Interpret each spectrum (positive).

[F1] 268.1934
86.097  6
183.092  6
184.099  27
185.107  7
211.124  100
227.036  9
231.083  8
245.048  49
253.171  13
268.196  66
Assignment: No confident match or formula. Observed at 11.5 min.

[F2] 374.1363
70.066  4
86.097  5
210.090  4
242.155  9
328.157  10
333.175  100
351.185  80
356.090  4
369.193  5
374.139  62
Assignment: Unassigned. Observed at 11.5 min.

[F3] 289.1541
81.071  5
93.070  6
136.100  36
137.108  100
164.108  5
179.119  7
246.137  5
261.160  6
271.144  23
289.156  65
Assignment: Best ion formula, uncertain: C16H21N2O3+. Observed at 11.5 min.
Peaks: 81.071: C6H9+ | 93.070: C7H9+ | 136.100: C8H12N2+• | 137.108: C8H13N2+ | 164.108: C10H14NO+ | 179.119: C10H15N2O+ | 261.160: C15H21N2O2+ | 271.144: C16H19N2O2+ | 289.156: precursor

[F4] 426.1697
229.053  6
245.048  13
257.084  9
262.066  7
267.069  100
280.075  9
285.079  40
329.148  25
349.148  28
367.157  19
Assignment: Unknown. Observed at 11.5 min.

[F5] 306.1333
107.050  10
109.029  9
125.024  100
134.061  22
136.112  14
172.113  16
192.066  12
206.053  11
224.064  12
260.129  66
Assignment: C16H20NO5+; most likely C16H19NO5 as [M+H]+. No structure assigned. Observed at 11.5 min.
Peaks: 107.050: C7H7O+ | 109.029: C6H5O2+ | 125.024: C6H5O3+ | 134.061: C8H8NO+ | 136.112: C9H14N+ | 172.113: C12H14N+ | 192.066: C10H10NO3+ | 260.129: C15H18NO3+

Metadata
Source given for the study: cereal vinegar sediment (food)
Mass spectrometer: Q Exactive HF-X
Sample: material: cereal vinegar sediment; method: positive mode, HSS T3, Q Exactive HF-X; extract: 80% methanol
Title: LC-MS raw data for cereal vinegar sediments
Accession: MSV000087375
